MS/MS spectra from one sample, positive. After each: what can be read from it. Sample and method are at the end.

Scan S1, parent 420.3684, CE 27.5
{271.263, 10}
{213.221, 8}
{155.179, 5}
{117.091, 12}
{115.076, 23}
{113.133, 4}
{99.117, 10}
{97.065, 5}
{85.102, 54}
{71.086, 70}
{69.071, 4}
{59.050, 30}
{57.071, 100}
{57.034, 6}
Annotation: Likely formula C23H46O5 ([M+NH4]+, ion C23H50NO5+).
Peak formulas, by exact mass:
  271.263 C17H35O2+
  213.221 C14H29O+
  155.179 C11H23+
  117.091 C6H13O2+
  115.076 C6H11O2+
  113.133 C8H17+
  99.117 C7H15+
  97.065 C6H9O+
  85.102 C6H13+
  71.086 C5H11+
  69.071 C5H9+
  59.050 C3H7O+
  57.071 C4H9+
  57.034 C3H5O+

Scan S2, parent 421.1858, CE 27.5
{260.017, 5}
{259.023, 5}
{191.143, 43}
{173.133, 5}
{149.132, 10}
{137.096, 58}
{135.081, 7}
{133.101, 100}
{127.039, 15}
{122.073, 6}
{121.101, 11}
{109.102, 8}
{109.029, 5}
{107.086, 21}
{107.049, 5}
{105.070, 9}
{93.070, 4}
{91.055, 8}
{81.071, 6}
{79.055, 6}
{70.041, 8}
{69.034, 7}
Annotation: The ion is C22H29O8+.
Peak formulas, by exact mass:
  191.143 C13H19O+
  173.133 C13H17+
  149.132 C11H17+
  137.096 C9H13O+
  135.081 C9H11O+
  133.101 C10H13+
  127.039 C6H7O3+
  121.101 C9H13+
  109.102 C8H13+
  109.029 C6H5O2+
  107.086 C8H11+
  107.049 C7H7O+
  105.070 C8H9+
  93.070 C7H9+
  91.055 C7H7+
  81.071 C6H9+
  79.055 C6H7+
  69.034 C4H5O+

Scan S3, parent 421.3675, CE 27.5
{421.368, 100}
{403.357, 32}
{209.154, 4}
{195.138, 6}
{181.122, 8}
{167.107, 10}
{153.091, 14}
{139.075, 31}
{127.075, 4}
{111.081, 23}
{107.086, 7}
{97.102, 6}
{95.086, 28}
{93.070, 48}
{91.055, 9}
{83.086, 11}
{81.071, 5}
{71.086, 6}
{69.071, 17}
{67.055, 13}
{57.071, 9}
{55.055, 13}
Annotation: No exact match. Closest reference: tCFA15, CC1=C(CCCCCCCCCCCCCCCO)C(C)(C)CCC1=O ([M+H]+ 365.3414), shifted by +56.0262 (+C3H4O). So [M+H]+ of C27H48O3. Treat the relationship as a lead only.
Peak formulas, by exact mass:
  421.368 C27H49O3+ (precursor)
  403.357 C27H47O2+
  195.138 C12H19O2+
  181.122 C11H17O2+
  167.107 C10H15O2+
  153.091 C9H13O2+
  139.075 C8H11O2+
  111.081 C7H11O+
  107.086 C8H11+
  97.102 C7H13+
  95.086 C7H11+
  93.070 C7H9+
  91.055 C7H7+
  83.086 C6H11+
  81.071 C6H9+
  71.086 C5H11+
  69.071 C5H9+
  67.055 C5H7+
  57.071 C4H9+
  55.055 C4H7+

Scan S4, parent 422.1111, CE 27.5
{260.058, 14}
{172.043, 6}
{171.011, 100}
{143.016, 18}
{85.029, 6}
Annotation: Likely formula C16H23NO10S ([M+H]+, ion C16H24NO10S+).
Peak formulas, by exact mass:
  260.058 C10H14NO5S+
  172.043 C7H10NO2S+
  171.011 C7H7O3S+
  143.016 C6H7O2S+
  85.029 C4H5O2+

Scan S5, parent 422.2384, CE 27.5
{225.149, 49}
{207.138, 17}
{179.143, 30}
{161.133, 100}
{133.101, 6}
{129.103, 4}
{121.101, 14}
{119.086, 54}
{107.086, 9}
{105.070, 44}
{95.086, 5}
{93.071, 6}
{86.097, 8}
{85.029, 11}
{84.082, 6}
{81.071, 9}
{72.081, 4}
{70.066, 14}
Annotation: Likely formula C19H32O9 ([M+NH4]+, ion C19H36NO9+).
Peak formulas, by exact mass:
  225.149 C13H21O3+
  207.138 C13H19O2+
  179.143 C12H19O+
  161.133 C12H17+
  133.101 C10H13+
  121.101 C9H13+
  119.086 C9H11+
  107.086 C8H11+
  105.070 C8H9+
  95.086 C7H11+
  93.071 C7H9+
  85.029 C4H5O2+
  81.071 C6H9+

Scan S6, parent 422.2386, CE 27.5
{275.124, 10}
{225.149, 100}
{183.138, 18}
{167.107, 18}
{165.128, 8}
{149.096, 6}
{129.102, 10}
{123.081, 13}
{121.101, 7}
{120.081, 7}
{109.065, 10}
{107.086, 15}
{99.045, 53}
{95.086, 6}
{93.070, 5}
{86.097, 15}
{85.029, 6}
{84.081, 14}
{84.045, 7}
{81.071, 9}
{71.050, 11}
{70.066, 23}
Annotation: The ion is C19H36NO9+.
Peak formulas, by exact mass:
  225.149 C13H21O3+
  183.138 C11H19O2+
  167.107 C10H15O2+
  165.128 C11H17O+
  149.096 C10H13O+
  123.081 C8H11O+
  121.101 C9H13+
  109.065 C7H9O+
  107.086 C8H11+
  99.045 C5H7O2+
  95.086 C7H11+
  93.070 C7H9+
  85.029 C4H5O2+
  81.071 C6H9+
  71.050 C4H7O+

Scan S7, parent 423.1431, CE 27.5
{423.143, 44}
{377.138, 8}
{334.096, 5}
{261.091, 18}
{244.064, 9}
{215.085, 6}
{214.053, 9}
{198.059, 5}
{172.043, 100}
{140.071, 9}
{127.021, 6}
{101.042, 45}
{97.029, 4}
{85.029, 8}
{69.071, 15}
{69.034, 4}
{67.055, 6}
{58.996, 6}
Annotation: Likely formula C16H26N2O9S ([M+H]+, ion C16H27N2O9S+).
Peak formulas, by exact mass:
  423.143 C16H27N2O9S+ (precursor)
  377.138 C15H25N2O7S+
  334.096 C13H20NO7S+
  261.091 C10H17N2O4S+
  244.064 C10H14NO4S+
  215.085 C9H15N2O2S+
  214.053 C9H12NO3S+
  198.059 C9H12NO2S+
  172.043 C7H10NO2S+
  140.071 C7H10NO2+
  127.021 C6H7OS+
  101.042 C5H9S+
  97.029 C5H5O2+
  85.029 C4H5O2+
  69.071 C5H9+
  69.034 C4H5O+
  67.055 C5H7+
  58.996 C2H3S+

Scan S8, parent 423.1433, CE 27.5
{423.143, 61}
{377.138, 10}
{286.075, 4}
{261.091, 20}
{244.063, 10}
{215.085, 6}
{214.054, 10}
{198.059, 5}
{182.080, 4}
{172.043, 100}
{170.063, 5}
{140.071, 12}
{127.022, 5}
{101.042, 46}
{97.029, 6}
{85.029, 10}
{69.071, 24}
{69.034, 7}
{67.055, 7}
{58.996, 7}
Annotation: Likely formula C16H26N2O9S ([M+H]+, ion C16H27N2O9S+).
Peak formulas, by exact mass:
  423.143 C16H27N2O9S+ (precursor)
  377.138 C15H25N2O7S+
  286.075 C12H16NO5S+
  261.091 C10H17N2O4S+
  244.063 C10H14NO4S+
  215.085 C9H15N2O2S+
  214.054 C9H12NO3S+
  198.059 C9H12NO2S+
  172.043 C7H10NO2S+
  170.063 C8H12NOS+
  140.071 C7H10NO2+
  127.022 C6H7OS+
  101.042 C5H9S+
  97.029 C5H5O2+
  85.029 C4H5O2+
  69.071 C5H9+
  69.034 C4H5O+
  67.055 C5H7+
  58.996 C2H3S+

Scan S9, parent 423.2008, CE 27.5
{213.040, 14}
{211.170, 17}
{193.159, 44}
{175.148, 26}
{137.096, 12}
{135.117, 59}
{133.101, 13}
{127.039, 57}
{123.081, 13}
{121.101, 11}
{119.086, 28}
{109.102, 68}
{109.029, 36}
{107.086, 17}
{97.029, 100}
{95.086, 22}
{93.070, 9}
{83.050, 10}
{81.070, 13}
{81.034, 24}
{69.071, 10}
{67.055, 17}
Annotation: The ion is C22H31O8+.
Peak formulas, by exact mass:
  213.040 C9H9O6+
  211.170 C13H23O2+
  193.159 C13H21O+
  175.148 C13H19+
  137.096 C9H13O+
  135.117 C10H15+
  133.101 C10H13+
  127.039 C6H7O3+
  123.081 C8H11O+
  121.101 C9H13+
  119.086 C9H11+
  109.102 C8H13+
  109.029 C6H5O2+
  107.086 C8H11+
  97.029 C5H5O2+
  95.086 C7H11+
  93.070 C7H9+
  83.050 C5H7O+
  81.070 C6H9+
  81.034 C5H5O+
  69.071 C5H9+
  67.055 C5H7+

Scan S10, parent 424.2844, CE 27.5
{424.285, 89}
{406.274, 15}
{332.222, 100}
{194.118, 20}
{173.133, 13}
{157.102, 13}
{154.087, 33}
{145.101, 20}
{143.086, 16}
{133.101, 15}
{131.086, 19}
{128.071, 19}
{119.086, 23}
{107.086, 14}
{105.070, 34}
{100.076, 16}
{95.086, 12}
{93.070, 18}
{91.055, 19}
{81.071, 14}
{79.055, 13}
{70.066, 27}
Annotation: The ion is C27H38NO3+.
Peak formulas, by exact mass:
  424.285 C27H38NO3+ (precursor)
  406.274 C27H36NO2+
  332.222 C20H30NO3+
  194.118 C11H16NO2+
  173.133 C13H17+
  157.102 C12H13+
  154.087 C8H12NO2+
  145.101 C11H13+
  143.086 C11H11+
  133.101 C10H13+
  131.086 C10H11+
  128.071 C6H10NO2+
  119.086 C9H11+
  107.086 C8H11+
  105.070 C8H9+
  100.076 C5H10NO+
  95.086 C7H11+
  93.070 C7H9+
  91.055 C7H7+
  81.071 C6H9+
  79.055 C6H7+
  70.066 C4H8N+

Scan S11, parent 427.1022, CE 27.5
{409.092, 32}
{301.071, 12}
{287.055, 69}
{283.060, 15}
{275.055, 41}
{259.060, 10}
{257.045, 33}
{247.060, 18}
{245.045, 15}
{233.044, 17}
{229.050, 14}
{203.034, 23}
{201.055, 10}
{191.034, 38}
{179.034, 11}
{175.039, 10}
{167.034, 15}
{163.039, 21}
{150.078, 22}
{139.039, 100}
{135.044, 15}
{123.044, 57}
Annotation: The ion is C22H19O9+.
Peak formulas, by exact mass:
  409.092 C22H17O8+
  301.071 C16H13O6+
  287.055 C15H11O6+
  283.060 C16H11O5+
  275.055 C14H11O6+
  259.060 C14H11O5+
  257.045 C14H9O5+
  247.060 C13H11O5+
  245.045 C13H9O5+
  233.044 C12H9O5+
  229.050 C13H9O4+
  203.034 C11H7O4+
  201.055 C12H9O3+
  191.034 C10H7O4+
  179.034 C9H7O4+
  175.039 C10H7O3+
  167.034 C8H7O4+
  163.039 C9H7O3+
  139.039 C7H7O3+
  135.044 C8H7O2+
  123.044 C7H7O2+

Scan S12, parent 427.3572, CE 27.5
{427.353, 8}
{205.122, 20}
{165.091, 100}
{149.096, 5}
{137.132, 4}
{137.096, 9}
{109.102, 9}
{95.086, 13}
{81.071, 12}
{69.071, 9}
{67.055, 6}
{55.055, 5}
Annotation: The ion is C29H47O2+. Class: Prenol lipids.
Peak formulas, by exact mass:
  427.353 C29H47O2+ (precursor)
  205.122 C13H17O2+
  165.091 C10H13O2+
  149.096 C10H13O+
  137.132 C10H17+
  137.096 C9H13O+
  109.102 C8H13+
  95.086 C7H11+
  81.071 C6H9+
  69.071 C5H9+
  67.055 C5H7+
  55.055 C4H7+
Structure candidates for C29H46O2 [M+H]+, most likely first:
  CC(C)=CCCC(C)=CCCC(C)CCCC1(C)CCc2c(C)c(O)c(C)c(C)c2O1, p=46%
  CC(C)=CCCC(C)=CCCC(C)=CCCC(C)CCc1c(C)c(O)c(C)c(C)c1O, p=6%
  something else, p=48%

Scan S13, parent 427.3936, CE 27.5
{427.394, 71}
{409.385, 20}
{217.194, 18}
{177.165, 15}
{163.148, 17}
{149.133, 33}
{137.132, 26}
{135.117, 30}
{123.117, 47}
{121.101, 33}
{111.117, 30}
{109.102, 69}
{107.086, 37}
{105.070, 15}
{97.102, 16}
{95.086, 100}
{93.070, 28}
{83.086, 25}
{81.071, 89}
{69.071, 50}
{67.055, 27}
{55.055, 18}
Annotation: Likely formula C30H50O ([M+H]+, ion C30H51O+). Class: Prenol lipids.
Peak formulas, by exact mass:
  427.394 C30H51O+ (precursor)
  409.385 C30H49+
  217.194 C16H25+
  177.165 C13H21+
  163.148 C12H19+
  149.133 C11H17+
  137.132 C10H17+
  135.117 C10H15+
  123.117 C9H15+
  121.101 C9H13+
  111.117 C8H15+
  109.102 C8H13+
  107.086 C8H11+
  105.070 C8H9+
  97.102 C7H13+
  95.086 C7H11+
  93.070 C7H9+
  83.086 C6H11+
  81.071 C6H9+
  69.071 C5H9+
  67.055 C5H7+
  55.055 C4H7+
Structure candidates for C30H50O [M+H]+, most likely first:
  Friedelin, CC1C(=O)CCC2C1(C)CCC1C2(C)CCC2(C)C3CC(C)(C)CCC3(C)CCC12C, p=48%
  Germanicol, CC1(C)C=C2C3CCC4C5(C)CCC(O)C(C)(C)C5CCC4(C)C3(C)CCC2(C)CC1, p=8%
  CC1C(=O)CCC2C1(C)CCC1(C)C3(C)CCC4(C)CCC(C)(C)CC4C3CCC21C, p=5%
  CC1CC(C)(C)CC2C1CCC1(C)C3CCC4(C)C(C)C(=O)CCC4C3(C)CCC21C, p=3%
  something else, p=36%

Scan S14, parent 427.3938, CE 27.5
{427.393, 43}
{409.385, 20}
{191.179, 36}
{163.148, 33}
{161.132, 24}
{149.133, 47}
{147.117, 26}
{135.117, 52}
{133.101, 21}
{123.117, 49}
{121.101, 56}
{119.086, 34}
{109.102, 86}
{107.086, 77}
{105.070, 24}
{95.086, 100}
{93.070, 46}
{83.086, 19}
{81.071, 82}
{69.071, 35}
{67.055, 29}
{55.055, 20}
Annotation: Likely formula C30H50O ([M+H]+, ion C30H51O+).
Peak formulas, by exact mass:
  427.393 C30H51O+ (precursor)
  191.179 C14H23+
  163.148 C12H19+
  161.132 C12H17+
  149.133 C11H17+
  147.117 C11H15+
  135.117 C10H15+
  133.101 C10H13+
  123.117 C9H15+
  121.101 C9H13+
  119.086 C9H11+
  109.102 C8H13+
  107.086 C8H11+
  105.070 C8H9+
  95.086 C7H11+
  93.070 C7H9+
  83.086 C6H11+
  81.071 C6H9+
  69.071 C5H9+
  67.055 C5H7+
  55.055 C4H7+
Structure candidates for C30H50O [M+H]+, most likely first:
  Friedelin, CC1C(=O)CCC2C1(C)CCC1C2(C)CCC2(C)C3CC(C)(C)CCC3(C)CCC12C, p=48%
  Germanicol, CC1(C)C=C2C3CCC4C5(C)CCC(O)C(C)(C)C5CCC4(C)C3(C)CCC2(C)CC1, p=8%
  CC1C(=O)CCC2C1(C)CCC1(C)C3(C)CCC4(C)CCC(C)(C)CC4C3CCC21C, p=5%
  CC1CC(C)(C)CC2C1CCC1(C)C3CCC4(C)C(C)C(=O)CCC4C3(C)CCC21C, p=3%
  something else, p=36%

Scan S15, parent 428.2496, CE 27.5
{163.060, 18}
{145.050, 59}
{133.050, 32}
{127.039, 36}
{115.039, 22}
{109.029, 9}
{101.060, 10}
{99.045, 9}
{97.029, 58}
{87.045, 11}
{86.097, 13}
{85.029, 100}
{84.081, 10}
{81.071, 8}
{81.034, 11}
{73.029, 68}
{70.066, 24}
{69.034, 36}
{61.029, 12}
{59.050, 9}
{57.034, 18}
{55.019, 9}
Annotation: The ion is C18H38NO10+. Class: Fatty Acyls.
Peak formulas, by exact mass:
  163.060 C6H11O5+
  145.050 C6H9O4+
  133.050 C5H9O4+
  127.039 C6H7O3+
  115.039 C5H7O3+
  109.029 C6H5O2+
  101.060 C5H9O2+
  99.045 C5H7O2+
  97.029 C5H5O2+
  87.045 C4H7O2+
  85.029 C4H5O2+
  81.071 C6H9+
  81.034 C5H5O+
  73.029 C3H5O2+
  69.034 C4H5O+
  61.029 C2H5O2+
  59.050 C3H7O+
  57.034 C3H5O+
  55.019 C3H3O+

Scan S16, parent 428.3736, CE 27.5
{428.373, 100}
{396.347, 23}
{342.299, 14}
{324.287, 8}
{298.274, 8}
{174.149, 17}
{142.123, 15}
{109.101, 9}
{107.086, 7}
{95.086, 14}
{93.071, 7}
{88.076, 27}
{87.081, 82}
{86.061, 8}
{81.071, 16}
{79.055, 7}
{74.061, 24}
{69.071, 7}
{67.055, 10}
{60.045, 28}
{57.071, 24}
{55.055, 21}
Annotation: The ion is C25H50NO4+.
Peak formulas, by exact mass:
  428.373 C25H50NO4+ (precursor)
  396.347 C24H46NO3+
  298.274 C18H36NO2+
  174.149 C9H20NO2+
  142.123 C8H16NO+
  109.101 C8H13+
  107.086 C8H11+
  95.086 C7H11+
  93.071 C7H9+
  88.076 C4H10NO+
  87.081 C5H11O+
  86.061 C4H8NO+
  81.071 C6H9+
  79.055 C6H7+
  74.061 C3H8NO+
  69.071 C5H9+
  67.055 C5H7+
  60.045 C2H6NO+
  57.071 C4H9+
  55.055 C4H7+

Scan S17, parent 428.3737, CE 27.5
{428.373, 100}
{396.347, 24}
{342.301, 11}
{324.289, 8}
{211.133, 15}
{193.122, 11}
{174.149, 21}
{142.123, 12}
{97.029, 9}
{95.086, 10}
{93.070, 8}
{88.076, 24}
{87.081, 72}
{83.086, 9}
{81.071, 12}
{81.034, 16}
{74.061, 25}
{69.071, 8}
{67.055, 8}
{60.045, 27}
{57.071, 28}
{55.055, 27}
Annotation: The ion is C25H50NO4+.
Peak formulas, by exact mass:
  428.373 C25H50NO4+ (precursor)
  396.347 C24H46NO3+
  342.301 C20H40NO3+
  324.289 C20H38NO2+
  211.133 C12H19O3+
  193.122 C12H17O2+
  174.149 C9H20NO2+
  142.123 C8H16NO+
  97.029 C5H5O2+
  95.086 C7H11+
  93.070 C7H9+
  88.076 C4H10NO+
  87.081 C5H11O+
  83.086 C6H11+
  81.071 C6H9+
  81.034 C5H5O+
  74.061 C3H8NO+
  69.071 C5H9+
  67.055 C5H7+
  60.045 C2H6NO+
  57.071 C4H9+
  55.055 C4H7+

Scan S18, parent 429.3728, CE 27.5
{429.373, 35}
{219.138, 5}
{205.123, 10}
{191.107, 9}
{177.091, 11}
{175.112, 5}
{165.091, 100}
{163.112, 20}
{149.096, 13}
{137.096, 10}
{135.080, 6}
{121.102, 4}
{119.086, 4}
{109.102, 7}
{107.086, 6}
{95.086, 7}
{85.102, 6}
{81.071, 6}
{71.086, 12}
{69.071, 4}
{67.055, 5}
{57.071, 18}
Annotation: The ion is C29H49O2+. Class: Prenol lipids.
Peak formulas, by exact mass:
  429.373 C29H49O2+ (precursor)
  219.138 C14H19O2+
  205.123 C13H17O2+
  191.107 C12H15O2+
  177.091 C11H13O2+
  175.112 C12H15O+
  165.091 C10H13O2+
  163.112 C11H15O+
  149.096 C10H13O+
  137.096 C9H13O+
  135.080 C9H11O+
  121.102 C9H13+
  119.086 C9H11+
  109.102 C8H13+
  107.086 C8H11+
  95.086 C7H11+
  85.102 C6H13+
  81.071 C6H9+
  71.086 C5H11+
  69.071 C5H9+
  67.055 C5H7+
  57.071 C4H9+

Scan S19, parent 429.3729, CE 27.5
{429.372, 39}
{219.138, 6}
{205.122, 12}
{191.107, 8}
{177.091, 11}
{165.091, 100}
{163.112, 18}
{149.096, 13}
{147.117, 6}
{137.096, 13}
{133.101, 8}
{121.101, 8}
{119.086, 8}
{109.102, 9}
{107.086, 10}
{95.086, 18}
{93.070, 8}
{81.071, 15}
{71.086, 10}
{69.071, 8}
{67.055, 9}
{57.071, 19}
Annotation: Ion formula probably C29H49O2+.
Peak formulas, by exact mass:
  429.372 C29H49O2+ (precursor)
  219.138 C14H19O2+
  205.122 C13H17O2+
  191.107 C12H15O2+
  177.091 C11H13O2+
  165.091 C10H13O2+
  163.112 C11H15O+
  149.096 C10H13O+
  147.117 C11H15+
  137.096 C9H13O+
  133.101 C10H13+
  121.101 C9H13+
  119.086 C9H11+
  109.102 C8H13+
  107.086 C8H11+
  95.086 C7H11+
  93.070 C7H9+
  81.071 C6H9+
  71.086 C5H11+
  69.071 C5H9+
  67.055 C5H7+
  57.071 C4H9+

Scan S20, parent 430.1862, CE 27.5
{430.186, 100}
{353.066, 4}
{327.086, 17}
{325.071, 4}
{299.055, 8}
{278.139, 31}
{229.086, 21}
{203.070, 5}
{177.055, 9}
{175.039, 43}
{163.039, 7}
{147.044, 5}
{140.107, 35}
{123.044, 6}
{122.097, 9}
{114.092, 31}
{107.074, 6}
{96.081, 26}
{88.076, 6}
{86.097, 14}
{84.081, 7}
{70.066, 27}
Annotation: Ion formula probably C23H28NO7+.
Peak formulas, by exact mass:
  430.186 C23H28NO7+ (precursor)
  327.086 C18H15O6+
  299.055 C16H11O6+
  278.139 C15H20NO4+
  229.086 C14H13O3+
  203.070 C12H11O3+
  177.055 C10H9O3+
  175.039 C10H7O3+
  163.039 C9H7O3+
  147.044 C9H7O2+
  140.107 C8H14NO+
  123.044 C7H7O2+
  122.097 C8H12N+
  114.092 C6H12NO+
  107.074 C7H9N+•
  96.081 C6H10N+
  88.076 C4H10NO+
  86.097 C5H12N+
  84.081 C5H10N+
  70.066 C4H8N+

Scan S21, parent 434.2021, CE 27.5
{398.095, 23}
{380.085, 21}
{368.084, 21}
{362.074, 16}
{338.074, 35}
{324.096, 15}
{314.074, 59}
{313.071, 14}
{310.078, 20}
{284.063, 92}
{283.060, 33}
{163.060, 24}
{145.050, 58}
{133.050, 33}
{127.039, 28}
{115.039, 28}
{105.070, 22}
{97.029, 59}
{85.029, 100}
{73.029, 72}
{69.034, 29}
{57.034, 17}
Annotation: The ion is C19H32NO10+. Class: Organooxygen compounds.
Peak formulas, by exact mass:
  310.078 C10H16NO10+
  163.060 C6H11O5+
  145.050 C6H9O4+
  133.050 C5H9O4+
  127.039 C6H7O3+
  115.039 C5H7O3+
  105.070 C8H9+
  97.029 C5H5O2+
  85.029 C4H5O2+
  73.029 C3H5O2+
  69.034 C4H5O+
  57.034 C3H5O+

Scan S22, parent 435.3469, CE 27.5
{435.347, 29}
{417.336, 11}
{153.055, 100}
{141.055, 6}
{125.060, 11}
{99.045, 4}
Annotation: The ion is C27H47O4+.
Peak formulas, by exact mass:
  435.347 C27H47O4+ (precursor)
  417.336 C27H45O3+
  153.055 C8H9O3+
  141.055 C7H9O3+
  125.060 C7H9O2+
  99.045 C5H7O2+

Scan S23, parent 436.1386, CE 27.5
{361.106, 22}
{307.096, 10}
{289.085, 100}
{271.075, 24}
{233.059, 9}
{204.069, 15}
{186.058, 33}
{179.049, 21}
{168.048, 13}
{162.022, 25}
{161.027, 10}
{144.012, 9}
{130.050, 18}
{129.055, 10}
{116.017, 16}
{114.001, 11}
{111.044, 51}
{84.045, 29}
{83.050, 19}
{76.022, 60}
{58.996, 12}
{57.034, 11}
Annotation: Likely formula C16H25N3O9S ([M+H]+, ion C16H26N3O9S+). Class: Carboxylic acids and derivatives.
Peak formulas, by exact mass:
  361.106 C14H21N2O7S+
  307.096 C11H19N2O6S+
  289.085 C11H17N2O5S+
  271.075 C11H15N2O4S+
  233.059 C8H13N2O4S+
  204.069 C8H14NO3S+
  186.058 C8H12NO2S+
  168.048 C8H10NOS+
  162.022 C5H8NO3S+
  161.027 C6H9O3S+
  144.012 C5H6NO2S+
  130.050 C5H8NO3+
  129.055 C6H9O3+
  116.017 C4H6NOS+
  114.001 C4H4NOS+
  111.044 C6H7O2+
  84.045 C4H6NO+
  83.050 C5H7O+
  76.022 C2H6NS+
  58.996 C2H3S+
  57.034 C3H5O+

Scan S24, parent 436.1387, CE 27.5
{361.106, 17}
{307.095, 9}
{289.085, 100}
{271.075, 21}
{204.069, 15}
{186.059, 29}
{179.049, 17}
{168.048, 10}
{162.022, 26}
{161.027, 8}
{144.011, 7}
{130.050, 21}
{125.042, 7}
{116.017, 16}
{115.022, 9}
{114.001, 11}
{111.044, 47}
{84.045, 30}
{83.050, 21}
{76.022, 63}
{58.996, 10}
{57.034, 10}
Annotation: Likely formula C16H25N3O9S ([M+H]+, ion C16H26N3O9S+). Class: Carboxylic acids and derivatives.
Peak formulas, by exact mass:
  307.095 C11H19N2O6S+
  289.085 C11H17N2O5S+
  271.075 C11H15N2O4S+
  204.069 C8H14NO3S+
  186.059 C8H12NO2S+
  168.048 C8H10NOS+
  162.022 C5H8NO3S+
  161.027 C6H9O3S+
  144.011 C5H6NO2S+
  130.050 C5H8NO3+
  125.042 C7H9S+
  116.017 C4H6NOS+
  115.022 C5H7OS+
  114.001 C4H4NOS+
  111.044 C6H7O2+
  84.045 C4H6NO+
  83.050 C5H7O+
  76.022 C2H6NS+
  58.996 C2H3S+
  57.034 C3H5O+

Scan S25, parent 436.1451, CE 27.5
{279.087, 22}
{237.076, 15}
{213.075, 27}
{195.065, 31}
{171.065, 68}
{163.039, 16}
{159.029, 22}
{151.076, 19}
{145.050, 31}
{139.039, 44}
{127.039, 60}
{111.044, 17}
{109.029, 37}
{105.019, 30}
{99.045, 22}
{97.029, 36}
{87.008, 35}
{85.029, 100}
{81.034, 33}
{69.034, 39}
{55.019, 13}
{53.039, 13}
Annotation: Likely formula C17H22O12 ([M+NH4]+, ion C17H26NO12+). Class: Organooxygen compounds.
Peak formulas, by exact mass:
  279.087 C14H15O6+
  237.076 C12H13O5+
  213.075 C10H13O5+
  195.065 C10H11O4+
  171.065 C8H11O4+
  163.039 C9H7O3+
  159.029 C6H7O5+
  151.076 C9H11O2+
  145.050 C6H9O4+
  139.039 C7H7O3+
  127.039 C6H7O3+
  111.044 C6H7O2+
  109.029 C6H5O2+
  105.019 C3H5O4+
  99.045 C5H7O2+
  97.029 C5H5O2+
  87.008 C3H3O3+
  85.029 C4H5O2+
  81.034 C5H5O+
  69.034 C4H5O+
  55.019 C3H3O+
  53.039 C4H5+
Structure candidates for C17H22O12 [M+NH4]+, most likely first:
  COc1cc(OC2OC(COC(=O)CC(=O)O)C(O)C(O)C2O)cc(OC)c1O (in silico), p=20%
  something else, p=80%

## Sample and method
Source given for the study: Tamarindus indica
Acquired on: Q Exactive
Dataset: Reference metabolome of Tamarindus indica, several tissues, redundant spectra removed
